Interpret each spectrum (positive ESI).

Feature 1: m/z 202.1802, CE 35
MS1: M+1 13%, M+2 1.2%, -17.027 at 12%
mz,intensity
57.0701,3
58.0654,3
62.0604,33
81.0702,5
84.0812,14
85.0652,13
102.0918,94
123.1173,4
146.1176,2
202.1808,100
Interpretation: Putatively 4-Hydroxy-1-(2-hydroxyethyl)-2,2,6,6-tetramethylpiperidine (C11H23NO2, [M+H]+): CC1(C)CC(O)CC(C)(C)N1CCO. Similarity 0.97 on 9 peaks. RT = 133 s.
Fragment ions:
  m/z 57.0701 C4H9+
  m/z 58.0654 C3H8N+
  m/z 62.0604 C2H8NO+
  m/z 81.0702 C6H9+
  m/z 84.0812 C5H10N+ tetrahydropyridinium (piperidine type)
  m/z 85.0652 C5H9O+
  m/z 102.0918 C5H12NO+
  m/z 123.1173 C9H15+ (C2H9NO2 lost)
  m/z 146.1176 C7H16NO2+ (C4H8 lost)
  m/z 202.1808 C11H24NO2+ precursor

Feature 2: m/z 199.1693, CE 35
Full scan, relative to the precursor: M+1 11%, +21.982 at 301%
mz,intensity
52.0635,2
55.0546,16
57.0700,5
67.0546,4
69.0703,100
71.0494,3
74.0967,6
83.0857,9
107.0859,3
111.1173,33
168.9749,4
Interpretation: Ion formula C12H23O2+; adduct and structure open. RT = 133 s.
Fragment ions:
  m/z 55.0546 C4H7+
  m/z 57.0700 C4H9+
  m/z 69.0703 C5H9+
  m/z 83.0857 C6H11+
  m/z 111.1173 C8H15+ (C4H8O2 lost)

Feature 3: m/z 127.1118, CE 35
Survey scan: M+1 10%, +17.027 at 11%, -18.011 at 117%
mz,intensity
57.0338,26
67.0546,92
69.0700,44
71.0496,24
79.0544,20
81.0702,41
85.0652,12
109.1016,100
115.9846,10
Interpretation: Likely formula C8H14O ([M+H]+, ion C8H15O+). RT = 133 s.
Fragment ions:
  m/z 57.0338 C3H5O+ (C5H10 lost)
  m/z 67.0546 C5H7+ (C3H8O lost)
  m/z 69.0700 C5H9+ (C3H6O lost)
  m/z 71.0496 C4H7O+ (C4H8 lost)
  m/z 79.0544 C6H7+ (C2H8O lost)
  m/z 81.0702 C6H9+ (C2H6O lost)
  m/z 85.0652 C5H9O+ (C3H6 lost)
  m/z 109.1016 C8H13+ (H2O lost)

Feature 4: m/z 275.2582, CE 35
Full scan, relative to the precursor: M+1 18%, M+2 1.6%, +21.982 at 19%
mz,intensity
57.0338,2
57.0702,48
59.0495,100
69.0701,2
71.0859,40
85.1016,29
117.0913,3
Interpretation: Likely formula C16H34O3 ([M+H]+, ion C16H35O3+). RT = 134 s.
Possible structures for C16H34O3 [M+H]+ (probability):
  1-(1-decoxypropan-2-yloxy)propan-2-ol, CCCCCCCCCCOCC(C)OCC(C)O (11%)
  CC(C)CCCC(C)CCOCC(C)OCC(C)O (in silico) (8%)
  something else (81%)
Fragment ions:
  m/z 57.0702 C4H9+
  m/z 59.0495 C3H7O+
  m/z 71.0859 C5H11+
  m/z 85.1016 C6H13+

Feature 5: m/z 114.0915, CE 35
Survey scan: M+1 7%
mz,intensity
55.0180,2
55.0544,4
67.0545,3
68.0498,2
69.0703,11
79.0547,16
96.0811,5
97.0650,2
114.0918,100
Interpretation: Ion formula C6H12NO+; adduct and structure open. RT = 134 s.
Fragment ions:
  m/z 55.0180 C3H3O+ (C3H9N lost)
  m/z 55.0544 C4H7+ (C2H5NO lost)
  m/z 67.0545 C5H7+ (CH5NO lost)
  m/z 68.0498 C4H6N+ (C2H6O lost)
  m/z 69.0703 C5H9+ (CH3NO lost)
  m/z 79.0547 C6H7+ (H2O + NH3 lost)
  m/z 96.0811 C6H10N+ (H2O lost)
  m/z 97.0650 C6H9O+ (NH3 lost)
  m/z 114.0918 C6H12NO+ precursor

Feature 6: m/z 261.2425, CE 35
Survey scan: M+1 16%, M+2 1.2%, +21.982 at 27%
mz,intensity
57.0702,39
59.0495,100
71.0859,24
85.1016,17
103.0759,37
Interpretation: Likely formula C15H32O3 ([M+H]+, ion C15H33O3+). Class: Organooxygen compounds. RT = 134 s.
Possible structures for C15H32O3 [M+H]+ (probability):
  1-[2-(2-methoxyethoxy)ethoxy]decane, CCCCCCCCCCOCCOCCOC (45%)
  something else (55%)
Fragment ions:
  m/z 57.0702 C4H9+
  m/z 59.0495 C3H7O+
  m/z 71.0859 C5H11+
  m/z 85.1016 C6H13+
  m/z 103.0759 C5H11O2+

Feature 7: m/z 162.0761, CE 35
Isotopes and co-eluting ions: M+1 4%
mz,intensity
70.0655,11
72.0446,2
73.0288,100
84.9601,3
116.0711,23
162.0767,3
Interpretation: Ion formula C6H12NO4+; adduct and structure open. RT = 135 s.
Fragment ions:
  m/z 70.0655 C4H8N+ (C2H4O4 lost)
  m/z 73.0288 C3H5O2+ (C3H7NO2 lost)
  m/z 116.0711 C5H10NO2+ (CH2O2 lost)
  m/z 162.0767 C6H12NO4+ precursor

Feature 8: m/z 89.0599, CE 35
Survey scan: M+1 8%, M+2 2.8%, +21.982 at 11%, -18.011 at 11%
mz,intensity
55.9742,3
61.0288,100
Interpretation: Ion formula C4H9O2+; adduct and structure open. RT = 136 s.
Fragment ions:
  m/z 61.0288 C2H5O2+ (C2H4 lost)

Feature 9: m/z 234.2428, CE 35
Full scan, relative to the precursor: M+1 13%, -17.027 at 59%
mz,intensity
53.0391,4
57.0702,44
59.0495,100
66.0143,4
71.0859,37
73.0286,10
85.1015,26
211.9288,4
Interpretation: Likely formula C13H28O2 ([M+NH4]+, ion C13H32NO2+). Class: Organooxygen compounds. RT = 137 s.
Fragment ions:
  m/z 57.0702 C4H9+
  m/z 59.0495 C3H7O+
  m/z 71.0859 C5H11+
  m/z 85.1015 C6H13+

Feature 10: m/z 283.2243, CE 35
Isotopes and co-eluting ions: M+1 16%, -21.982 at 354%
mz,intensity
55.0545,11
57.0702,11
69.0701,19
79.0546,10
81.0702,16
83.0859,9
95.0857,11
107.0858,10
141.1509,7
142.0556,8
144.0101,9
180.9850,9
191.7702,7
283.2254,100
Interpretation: Likely formula C15H32O3 ([M+Na]+, ion C15H32NaO3+). Class: Organooxygen compounds. Another ion of the same compound would help confirm this. RT = 137 s.
Fragment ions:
  m/z 55.0545 C4H7+
  m/z 57.0702 C4H9+
  m/z 69.0701 C5H9+
  m/z 79.0546 C6H7+
  m/z 81.0702 C6H9+
  m/z 83.0859 C6H11+
  m/z 95.0857 C7H11+
  m/z 107.0858 C8H11+
  m/z 283.2254 C15H32NaO3+ precursor

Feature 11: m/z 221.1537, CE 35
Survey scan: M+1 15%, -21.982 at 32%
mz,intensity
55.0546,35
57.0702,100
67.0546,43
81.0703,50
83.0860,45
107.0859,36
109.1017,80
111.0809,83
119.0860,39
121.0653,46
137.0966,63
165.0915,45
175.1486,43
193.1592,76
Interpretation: Ion formula C14H21O2+; adduct and structure open. RT = 138 s.
Fragment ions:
  m/z 55.0546 C4H7+
  m/z 57.0702 C4H9+
  m/z 67.0546 C5H7+
  m/z 81.0703 C6H9+
  m/z 83.0860 C6H11+
  m/z 107.0859 C8H11+
  m/z 109.1017 C8H13+
  m/z 111.0809 C7H11O+
  m/z 119.0860 C9H11+
  m/z 121.0653 C8H9O+
  m/z 137.0966 C9H13O+ (C5H8O lost)
  m/z 165.0915 C10H13O2+ (C4H8 lost)
  m/z 175.1486 C13H19+ (CH2O2 lost)
  m/z 193.1592 C13H21O+ (CO lost)

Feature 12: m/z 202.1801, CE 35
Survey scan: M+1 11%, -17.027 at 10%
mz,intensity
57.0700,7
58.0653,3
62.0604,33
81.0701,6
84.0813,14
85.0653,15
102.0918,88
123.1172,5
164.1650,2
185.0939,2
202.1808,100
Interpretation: Putatively 4-Hydroxy-1-(2-hydroxyethyl)-2,2,6,6-tetramethylpiperidine (C11H23NO2, [M+H]+): CC1(C)CC(O)CC(C)(C)N1CCO. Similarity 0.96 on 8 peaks. RT = 138 s.
Fragment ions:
  m/z 57.0700 C4H9+
  m/z 58.0653 C3H8N+
  m/z 62.0604 C2H8NO+
  m/z 81.0701 C6H9+
  m/z 84.0813 C5H10N+ tetrahydropyridinium (piperidine type)
  m/z 85.0653 C5H9O+
  m/z 102.0918 C5H12NO+
  m/z 123.1172 C9H15+ (C2H9NO2 lost)
  m/z 202.1808 C11H24NO2+ precursor

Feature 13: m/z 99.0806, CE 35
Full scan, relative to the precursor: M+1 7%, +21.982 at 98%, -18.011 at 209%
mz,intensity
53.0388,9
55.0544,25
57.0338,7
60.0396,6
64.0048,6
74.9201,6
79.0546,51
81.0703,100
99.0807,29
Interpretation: Likely formula C6H10O ([M+H]+, ion C6H11O+). RT = 138 s.
Possible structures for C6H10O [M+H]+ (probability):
  Cyclohexanone, O=C1CCCCC1 (21%)
  3-methylcyclopentanone, CC1CCC(=O)C1 (8%)
  4-hexen-3-one, CC=CC(=O)CC (7%)
  something else (64%)
Fragment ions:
  m/z 53.0388 C4H5+ (C2H6O lost)
  m/z 55.0544 C4H7+ (C2H4O lost)
  m/z 57.0338 C3H5O+ (C3H6 lost)
  m/z 81.0703 C6H9+ (H2O lost)
  m/z 99.0807 C6H11O+ precursor

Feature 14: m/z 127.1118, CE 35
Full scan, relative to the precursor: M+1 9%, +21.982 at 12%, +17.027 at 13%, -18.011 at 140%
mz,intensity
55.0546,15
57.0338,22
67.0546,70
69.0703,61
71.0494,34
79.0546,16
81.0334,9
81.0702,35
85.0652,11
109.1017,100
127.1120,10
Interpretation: Likely formula C8H14O ([M+H]+, ion C8H15O+). RT = 139 s.
Fragment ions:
  m/z 55.0546 C4H7+ (C4H8O lost)
  m/z 57.0338 C3H5O+ (C5H10 lost)
  m/z 67.0546 C5H7+ (C3H8O lost)
  m/z 69.0703 C5H9+ (C3H6O lost)
  m/z 71.0494 C4H7O+ (C4H8 lost)
  m/z 79.0546 C6H7+ (C2H8O lost)
  m/z 81.0702 C6H9+ (C2H6O lost)
  m/z 85.0652 C5H9O+ (C3H6 lost)
  m/z 109.1017 C8H13+ (H2O lost)
  m/z 127.1120 C8H15O+ precursor

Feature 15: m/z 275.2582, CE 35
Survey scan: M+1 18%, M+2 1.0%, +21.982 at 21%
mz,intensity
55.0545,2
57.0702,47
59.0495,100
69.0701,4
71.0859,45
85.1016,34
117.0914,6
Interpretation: Likely formula C16H34O3 ([M+H]+, ion C16H35O3+). RT = 139 s.
Possible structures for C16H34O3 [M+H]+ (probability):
  1-(1-decoxypropan-2-yloxy)propan-2-ol, CCCCCCCCCCOCC(C)OCC(C)O (11%)
  CC(C)CCCC(C)CCOCC(C)OCC(C)O (in silico) (8%)
  something else (81%)
Fragment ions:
  m/z 57.0702 C4H9+
  m/z 59.0495 C3H7O+
  m/z 69.0701 C5H9+
  m/z 71.0859 C5H11+
  m/z 85.1016 C6H13+
  m/z 117.0914 C6H13O2+

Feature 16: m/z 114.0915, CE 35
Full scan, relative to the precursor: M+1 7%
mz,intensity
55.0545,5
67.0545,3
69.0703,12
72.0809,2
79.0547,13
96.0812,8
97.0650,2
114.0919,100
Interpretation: Ion formula C6H12NO+; adduct and structure open. RT = 139 s.
Fragment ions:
  m/z 55.0545 C4H7+ (C2H5NO lost)
  m/z 67.0545 C5H7+ (CH5NO lost)
  m/z 69.0703 C5H9+ (CH3NO lost)
  m/z 72.0809 C4H10N+ (C2H2O lost)
  m/z 79.0547 C6H7+ (H2O + NH3 lost)
  m/z 96.0812 C6H10N+ (H2O lost)
  m/z 97.0650 C6H9O+ (NH3 lost)
  m/z 114.0919 C6H12NO+ precursor

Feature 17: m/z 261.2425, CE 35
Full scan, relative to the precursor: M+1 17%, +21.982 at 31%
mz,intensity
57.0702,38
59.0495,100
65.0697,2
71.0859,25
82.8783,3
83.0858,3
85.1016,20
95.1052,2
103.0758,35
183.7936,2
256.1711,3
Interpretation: Likely formula C15H32O3 ([M+H]+, ion C15H33O3+). Class: Organooxygen compounds. RT = 140 s.
Possible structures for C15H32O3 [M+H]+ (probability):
  1-[2-(2-methoxyethoxy)ethoxy]decane, CCCCCCCCCCOCCOCCOC (45%)
  something else (55%)
Fragment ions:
  m/z 57.0702 C4H9+
  m/z 59.0495 C3H7O+
  m/z 71.0859 C5H11+
  m/z 85.1016 C6H13+
  m/z 103.0758 C5H11O2+

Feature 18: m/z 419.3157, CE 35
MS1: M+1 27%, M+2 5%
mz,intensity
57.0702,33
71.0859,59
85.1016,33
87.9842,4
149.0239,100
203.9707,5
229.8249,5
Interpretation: C26H43O4+ fits the precursor and fragments; [M+H]+ of C26H42O4. Structure not assigned. RT = 140 s.
Fragment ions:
  m/z 57.0702 C4H9+
  m/z 71.0859 C5H11+
  m/z 85.1016 C6H13+
  m/z 149.0239 C8H5O3+

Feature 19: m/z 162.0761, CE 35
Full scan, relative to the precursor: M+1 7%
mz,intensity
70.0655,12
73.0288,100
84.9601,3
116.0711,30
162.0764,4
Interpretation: Ion formula C6H12NO4+; adduct and structure open. RT = 140 s.
Fragment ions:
  m/z 70.0655 C4H8N+ (C2H4O4 lost)
  m/z 73.0288 C3H5O2+ (C3H7NO2 lost)
  m/z 116.0711 C5H10NO2+ (CH2O2 lost)
  m/z 162.0764 C6H12NO4+ precursor

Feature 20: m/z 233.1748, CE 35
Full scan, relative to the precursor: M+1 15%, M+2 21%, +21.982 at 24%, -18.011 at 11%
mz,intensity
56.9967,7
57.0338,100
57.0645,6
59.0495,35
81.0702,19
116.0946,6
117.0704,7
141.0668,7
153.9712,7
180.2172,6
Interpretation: Ion formula C12H25O4+; adduct and structure open. RT = 140 s.
Possible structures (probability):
  C=CCOCC(C)OCC(C)OCC(C)O as [M+H]+ (5%)
  Tetrapropylene glycol, CC(O)COC(C)COC(C)COC(C)CO as [M+H-H2O]+ (5%)
  something else (90%)
Fragment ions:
  m/z 56.9967 C2HO2+
  m/z 57.0338 C3H5O+
  m/z 59.0495 C3H7O+
  m/z 81.0702 C6H9+
  m/z 117.0704 C9H9+

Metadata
Species: Vibrio cholerae
MS platform: Thermo Fusion Orbitrap
Material: bacterial cells
Method: rp pos
Strain: N16961 background
This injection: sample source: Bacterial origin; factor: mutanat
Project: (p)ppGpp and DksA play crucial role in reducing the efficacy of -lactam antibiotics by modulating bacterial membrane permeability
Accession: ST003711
